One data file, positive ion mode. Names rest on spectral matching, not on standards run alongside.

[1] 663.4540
#1 495.2663(100) <C30H40O4P+>
#2 551.3287(57) <C34H48O4P+>
#3 496.2696(20)
#4 552.3323(16)
#5 439.2037(15) <C26H32O4P+>
#6 607.3918(14) <C38H56O4P+>
#7 608.3947(4)
#8 440.2063(3)
#9 383.1406(2) <C22H24O4P+>
Result: [M+H]+, C42H63O4P, C(C)(C)(C)c1ccc(OP(=O)(Oc2ccc(C(C)(C)C)cc2C(C)(C)C)Oc2ccc(C(C)(C)C)cc2C(C)(C)C)c(C(C)(C)C)c1, Tris(2,4-di-tert-butylphenyl)phosphate [level 2]. Belongs to Organic acids and derivatives > Organic phosphoric acids and derivatives. tR 8.7 min.

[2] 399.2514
#1 199.0732(100) <C6H16O5P+>
#2 299.1623(21) <C12H28O6P+>
#3 101.0963(16)
#4 143.0106(13) <C2H8O5P+>
#5 123.0805(6)
#6 200.0767(5)
#7 113.0598(4)
#8 124.9999(4) <C2H6O4P+>
#9 243.1000(4) <C8H20O6P+>
#10 109.1014(3)
#11 296.2952(3)
#12 123.0417(3)
#13 109.0649(3)
#14 101.0598(2)
#15 111.0804(2)
Result: [M+H]+ of C18H39O7P. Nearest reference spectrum Tri(butoxyethyl)phosphate, CCCCOCCOP(=O)(OCCOCCCC)OCCOCCCC; the fit is partial, so an isomer is as likely. Compound class: Organic phosphoric acids and derivatives. tR 7.5 min.

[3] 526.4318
#1 133.0860(100)
#2 327.2016(31) <C14H31O8+>
#3 177.1122(25)
#4 283.1752(6) <C12H27O7+>
#5 239.1490(6) <C10H23O6+>
#6 221.1384(4)
#7 134.0893(4)
#8 328.2050(3)
#9 131.0702(2)
#10 195.1229(2)
Result: Ion C27H60NO8+, likely [M+NH4]+ of C27H56O8; structure open. Likely class: Organooxygen compounds. Estimated probability 0.98. tR 8.0 min.
Structure candidates for C27H56O8 [M+NH4]+, most likely first: CCCCCCCCCCCCCOCCOCCOCCOCCOCCOCCOCCO 0.17 | CCCCCCCCCCCC(C)OCCOCCOCCOCCOCCOCCOCCO (in silico) 0.09 | none of these 0.74

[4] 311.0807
#1 311.0810(100) <C12H15N4O4S+ (precursor)>
#2 156.0115(35) <C6H6NO2S+ (piece *S(=O)(=O)c1ccc(N)cc1)>
#3 156.0769(33) <C6H10N3O2+ (piece *Nc1cc(OC)nc(OC)n1)>
#4 245.1035(15) <C12H13N4O2+>
#5 218.0232(9) <C6H8N3O4S+ (piece *S(=O)(=O)Nc1cc(OC)nc(OC)n1)>
#6 108.0444(7) <C6H6NO+>
#7 246.1071(1)
#8 155.0690(1)
#9 157.0152(1)
#10 157.0799(1)
#11 236.0338(1)
Result: Neutral formula C12H14N4O4S ([M+H]+); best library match Sulfadimethoxine, SMILES O(C)c1nc(NS(=O)(=O)c2ccc(N)cc2)cc(OC)n1. Compound class: Benzenoids / Benzene and substituted derivatives. tR 3.9 min.

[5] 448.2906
#1 123.0805(100) <C8H11O+>
#2 113.0598(68) <C6H9O2+>
#3 111.0806(57) <C7H11O+>
#4 115.0755(50) <C6H11O2+>
#5 101.0598(40) <C5H9O2+>
#6 169.0862(40) <C9H13O3+>
#7 137.0961(38) <C9H13O+>
#8 109.1012(36) <C8H13+>
#9 121.1012(33) <C9H13+>
#10 109.0650(31) <C7H9O+>
#11 157.0861(24) <C8H13O3+>
#12 139.0754(24) <C8H11O2+>
#13 125.0961(22) <C8H13O+>
#14 406.3301(21)
#15 389.3395(20)
#16 125.0599(20) <C7H9O2+>
#17 183.1020(19) <C10H15O3+>
#18 141.0911(18) <C8H13O2+>
#19 107.0857(18) <C8H11+>
#20 153.0913(17) <C9H13O2+>
#21 123.1169(17) <C9H15+>
#22 179.1067(16) <C11H15O2+>
#23 155.1070(16) <C9H15O2+>
#24 171.1022(15) <C9H15O3+>
#25 181.1225(14) <C11H17O2+>
#26 127.0756(14) <C7H11O2+>
#27 407.3336(13)
#28 151.1120(13) <C10H15O+>
#29 360.3241(13)
#30 151.0755(12) <C9H11O2+>
#31 361.3271(11)
#32 131.0702(10) <C6H11O3+>
#33 124.0839(10)
#34 139.1120(10) <C9H15O+>
#35 111.0438(9) <C6H7O2+>
#36 197.0788(9)
Result: Ion C22H42NO8+, likely [M+NH4]+ of C22H38O8; structure open. Estimated probability 0.96. tR 8.5 min.

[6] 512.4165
#1 133.0860(100) <C6H13O3+>
#2 327.2017(33) <C14H31O8+>
#3 177.1123(26) <C8H17O4+>
#4 239.1492(7) <C10H23O6+>
#5 283.1755(6) <C12H27O7+>
#6 328.2050(4)
#7 221.1385(4) <C10H21O5+>
#8 134.0893(4)
#9 131.0705(2)
Result: Ion C26H58NO8+, likely [M+NH4]+ of C26H54O8; structure open. Likely class: Organooxygen compounds. Estimated probability 0.96. tR 7.8 min.
Structure candidates for C26H54O8 [M+NH4]+, most likely first: Dodecylheptaglycol, CCCCCCCCCCCCOCCOCCOCCOCCOCCOCCOCCO 0.38 | CCCCCCCCCCC(C)OCCOCCOCCOCCOCCOCCOCCO (in silico) 0.04 | CCCCCCCC(CCCC)OCCOCCOCCOCCOCCOCCOCCO 0.04 | none of these 0.54

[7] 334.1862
#1 113.0598(100) <C6H9O2+>
#2 101.0598(63) <C5H9O2+>
#3 149.0599(37) <C9H9O2+>
#4 123.0805(35) <C8H11O+>
#5 169.0861(35) <C9H13O3+>
#6 131.0703(30) <C6H11O3+>
#7 111.0805(30) <C7H11O+>
#8 109.0650(29) <C7H9O+>
#9 115.0755(27) <C6H11O2+>
#10 111.0442(19) <C6H7O2+>
#11 121.0649(15) <C8H9O+>
#12 137.0961(14) <C9H13O+>
#13 171.1016(12) <C9H15O3+>
#14 127.0753(11) <C7H11O2+>
#15 141.0909(11) <C8H13O2+>
#16 139.0754(11) <C8H11O2+>
#17 179.1066(8) <C11H15O2+>
#18 125.0598(7) <C7H9O2+>
#19 167.0705(7) <C9H11O3+>
#20 155.1067(7) <C9H15O2+>
#21 121.1012(7) <C9H13+>
#22 153.0906(6) <C9H13O2+>
#23 314.0377(6)
#24 157.0860(5) <C8H13O3+>
#25 293.1367(5)
#26 213.1119(5) <C11H17O4+>
#27 167.1065(4) <C10H15O2+>
#28 175.1117(4) <C12H15O+>
#29 174.0898(4)
#30 170.0889(4)
#31 227.1287(3)
#32 313.9831(3)
#33 147.1168(3)
#34 110.0682(3)
#35 104.1327(3)
Result: Ion C15H28NO7+, likely [M+NH4]+ of C15H24O7; structure open. Estimated probability 0.87. tR 4.5 min.

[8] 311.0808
#1 311.0810(100) <C12H15N4O4S+ (precursor)>
#2 156.0114(34) <C6H6NO2S+ (piece *S(=O)(=O)c1ccc(N)cc1)>
#3 156.0768(32) <C6H10N3O2+ (piece *Nc1cc(OC)nc(OC)n1)>
#4 245.1034(15) <C12H13N4O2+>
#5 218.0232(9) <C6H8N3O4S+ (piece *S(=O)(=O)Nc1cc(OC)nc(OC)n1)>
#6 108.0444(7) <C6H6NO+>
#7 155.0689(1)
#8 246.1071(1)
#9 157.0801(1)
#10 157.0149(1)
#11 236.0334(1)
#12 230.0801(1)
Result: [M+H]+ of Sulfadimethoxine (C12H14N4O4S); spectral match. c1(NS(=O)(=O)c2ccc(N)cc2)cc(OC)nc(OC)n1. Belongs to Benzenoids / Benzene and substituted derivatives. tR 3.8 min.

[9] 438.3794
#1 239.1491(100) <C10H23O6+>
#2 133.0860(100)
#3 177.1123(15)
#4 195.1228(9) <C8H19O5+>
#5 151.0966(8) <C6H15O4+>
#6 240.1525(8)
#7 134.0893(4)
Result: Ion C23H52NO6+, likely [M+NH4]+ of C23H48O6; structure open. Likely class: Organooxygen compounds. Estimated probability 0.92. tR 8.0 min.
Structure candidates for C23H48O6 [M+NH4]+, most likely first: 2-[2-[2-[2-(2-tridecoxyethoxy)ethoxy]ethoxy]ethoxy]ethanol, CCCCCCCCCCCCCOCCOCCOCCOCCOCCO 0.13 | CCCCCCCCCCCC(C)OCCOCCOCCOCCOCCO (in silico) 0.12 | none of these 0.75

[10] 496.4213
#1 133.0860(100)
#2 283.1754(65) <C12H27O7+>
#3 177.1123(34)
#4 195.1228(9) <C8H19O5+>
#5 239.1492(8) <C10H23O6+>
#6 284.1788(7)
#7 134.0894(4)
#8 123.0417(2)
#9 130.0864(2)
#10 221.1387(2)
Result: Ion C26H58NO7+, likely [M+NH4]+ of C26H54O7; structure open. Likely class: Organooxygen compounds. Estimated probability 0.95. tR 8.3 min.
Structure candidates for C26H54O7 [M+NH4]+, most likely first: 3,6,9,12,15,18-Hexaoxadotriacontan-1-ol, CCCCCCCCCCCCCCOCCOCCOCCOCCOCCOCCO 0.43 | CCCCCCCCCCCCC(C)OCCOCCOCCOCCOCCOCCO (in silico) 0.07 | none of these 0.50

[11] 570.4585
#1 133.0860(100) <C6H13O3+>
#2 177.1122(29) <C8H17O4+>
#3 371.2278(19) <C16H35O9+>
#4 327.2016(5) <C14H31O8+>
#5 221.1386(4) <C10H21O5+>
#6 283.1754(4) <C12H27O7+>
#7 134.0892(3)
#8 131.0705(3)
#9 372.2311(2)
#10 239.1487(2)
Result: Ion C29H64NO9+, likely [M+NH4]+ of C29H60O9; structure open. Likely class: Organooxygen compounds. Estimated probability 0.92. tR 8.0 min.
Structure candidates for C29H60O9 [M+NH4]+, most likely first: CCCCCCCCCCCC(C)OCCOCCOCCOCCOCCOCCOCCOCCO 0.27 | CCCCCCCCCCCCCOCCOCCOCCOCCOCCOCCOCCOCCO 0.18 | none of these 0.55

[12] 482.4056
#1 133.0860(100)
#2 283.1754(69) <C12H27O7+>
#3 177.1123(34)
#4 195.1228(9) <C8H19O5+>
#5 239.1491(8) <C10H23O6+>
#6 284.1788(5)
#7 134.0893(3)
#8 151.0966(2)
#9 123.0417(2)
#10 131.0705(2)
Result: Ion C25H56NO7+, likely [M+NH4]+ of C25H52O7; structure open. Likely class: Organooxygen compounds. Estimated probability 0.90. tR 8.0 min.
Structure candidates for C25H52O7 [M+NH4]+, most likely first: CCCCCCCCCCCCCOCCOCCOCCOCCOCCOCCO 0.24 | CCCCCCCCCCCC(C)OCCOCCOCCOCCOCCOCCO (in silico) 0.08 | none of these 0.68

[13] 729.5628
#1 203.1027(100) <C8H15N2O4+>
#2 407.3271(78) <C24H43N2O3+>
#3 453.3326(71) <C25H45N2O5+>
#4 114.0550(55) <C5H8NO2+>
#5 471.3433(43) <C25H47N2O6+>
#6 157.0973(38) <C7H13N2O2+>
#7 729.5627(37) <C40H77N2O9+ (precursor)>
#8 425.3377(32) <C24H45N2O4+>
#9 435.3221(25)
#10 683.5575(15) <C39H75N2O7+>
#11 185.0920(13) <C8H13N2O3+>
#12 408.3308(13)
#13 140.0706(12) <C7H10NO2+>
#14 454.3362(11)
#15 158.0811(11) <C7H12NO3+>
#16 221.1134(9) <C8H17N2O5+>
#17 175.1077(8) <C7H15N2O3+>
#18 132.0656(7) <C5H10NO3+>
#19 472.3466(7)
#20 489.3534(6) <C25H49N2O7+>
#21 123.0804(6) <C8H11O+>
#22 123.0416(6)
#23 426.3412(6)
#24 121.1012(6) <C9H13+>
#25 382.2960(6) <C22H40NO4+>
#26 364.2850(5) <C22H38NO3+>
#27 137.0574(5)
#28 711.5546(4) <C40H75N2O8+>
#29 436.3243(4)
#30 149.1326(4)
#31 443.3485(4)
#32 204.1060(4)
#33 109.1012(4)
#34 129.1022(4)
#35 233.2269(3)
#36 251.2373(3)
Result: Best formula C40H76N2O9 as [M+H]+; not identified further. tR 8.2 min.

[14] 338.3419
#1 338.3420(100) <C22H44NO+ (precursor)>
#2 303.3048(49) <C22H39+>
#3 321.3151(49) <C22H41O+>
#4 109.1012(40) <C8H13+>
#5 135.1169(38) <C10H15+>
#6 209.0785(34)
#7 111.1169(31) <C8H15+>
#8 149.1324(27) <C11H17+>
#9 121.1012(23) <C9H13+>
#10 107.0855(22) <C8H11+>
#11 123.1167(21) <C9H15+>
#12 114.0913(21) <C6H12NO+>
#13 163.1481(17) <C12H19+>
#14 142.1226(13) <C8H16NO+>
#15 177.1637(12) <C13H21+>
#16 137.0574(12)
#17 128.1070(11) <C7H14NO+>
#18 193.0837(11)
#19 123.0804(11)
#20 125.0961(11) <C8H13O+>
#21 137.1322(10) <C10H17+>
#22 151.1483(9)
#23 111.0803(9)
#24 321.2794(9)
#25 167.1433(8) <C11H19O+>
#26 198.1853(8) <C12H24NO+>
#27 254.2479(8)
#28 223.0941(8)
#29 322.3186(8)
#30 304.3083(8)
#31 226.2163(7)
#32 139.1115(7) <C9H15O+>
#33 156.1382(7) <C9H18NO+>
#34 265.1040(7)
#35 297.1313(7)
#36 296.3303(6) <C20H42N+>
Result: Level 3: C22H43NO | [M+H]+ | FA 22:1 amide or isomer. (fatty acid amide). tR 8.5 min.

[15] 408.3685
#1 195.1228(100) <C8H19O5+>
#2 133.0860(41)
#3 177.1123(10)
#4 151.0967(8) <C6H15O4+>
#5 196.1262(5)
#6 107.0703(4) <C4H11O3+>
#7 113.0597(2)
#8 123.0805(2)
Result: Ion C22H50NO5+, likely [M+NH4]+ of C22H46O5; structure open. Likely class: Organooxygen compounds. Estimated probability 0.91. tR 8.3 min.
Structure candidates for C22H46O5 [M+NH4]+, most likely first: 2-[2-[2-(2-tetradecoxyethoxy)ethoxy]ethoxy]ethanol, CCCCCCCCCCCCCCOCCOCCOCCOCCO 0.47 | CCCCCCCCCCC(C)CCOCCOCCOCCOCCO (in silico) 0.03 | none of these 0.50

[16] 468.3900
#1 133.0860(100)
#2 283.1754(68) <C12H27O7+>
#3 177.1123(33)
#4 195.1228(8) <C8H19O5+>
#5 239.1491(8) <C10H23O6+>
#6 284.1787(6)
#7 134.0892(4)
#8 178.1156(2)
#9 221.1388(2)
Result: Ion C24H54NO7+, likely [M+NH4]+ of C24H50O7; structure open. Likely class: Organooxygen compounds. Estimated probability 0.96. tR 7.8 min.
Structure candidates for C24H50O7 [M+NH4]+, most likely first: Hexaethylene glycol monododecyl ether, CCCCCCCCCCCCOCCOCCOCCOCCOCCOCCO 0.30 | CCCCCCCCCCC(C)OCCOCCOCCOCCOCCOCCO (in silico) 0.07 | CC(C)CC(C)CC(CC(C)C)OCCOCCOCCOCCOCCOCCO 0.07 | none of these 0.56

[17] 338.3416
#1 338.3420(100) <C22H44NO+ (precursor)>
#2 321.3160(46) <C22H41O+>
#3 303.3045(46) <C22H39+>
#4 135.1170(36) <C10H15+>
#5 111.1169(30) <C8H15+>
#6 109.1012(25) <C8H13+>
#7 149.1326(23) <C11H17+>
#8 121.1012(21) <C9H13+>
#9 163.1483(16) <C12H19+>
#10 177.1639(14) <C13H21+>
#11 142.1228(14) <C8H16NO+>
#12 123.1168(14) <C9H15+>
#13 139.1119(13) <C9H15O+>
#14 184.1698(12) <C11H22NO+>
#15 114.0915(12) <C6H12NO+>
#16 128.1070(12) <C7H14NO+>
#17 156.1387(11) <C9H18NO+>
#18 322.3184(11)
#19 100.0758(9)
#20 304.3089(9)
#21 107.0856(8)
#22 111.0804(8)
#23 153.1275(8) <C10H17O+>
#24 167.1429(8) <C11H19O+>
#25 191.1795(7)
#26 137.1325(7) <C10H17+>
#27 151.1483(7) <C11H19+>
#28 247.2425(7)
#29 226.2165(6) <C14H28NO+>
#30 205.1952(6)
#31 165.1639(5) <C12H21+>
#32 170.1537(5) <C10H20NO+>
#33 125.1324(5) <C9H17+>
#34 233.2266(5)
#35 219.2110(5)
#36 282.2795(5) <C18H36NO+>
Result: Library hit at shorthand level: FA 22:1 amide | C22H43NO | [M+H]+. (fatty acid amide). tR 8.9 min.

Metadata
MS platform: Q Exactive
Study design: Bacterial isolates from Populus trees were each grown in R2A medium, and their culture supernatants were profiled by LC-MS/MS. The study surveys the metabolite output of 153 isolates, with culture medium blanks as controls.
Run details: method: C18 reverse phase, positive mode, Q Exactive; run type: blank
Title: Populus trees 153 microbial isolates
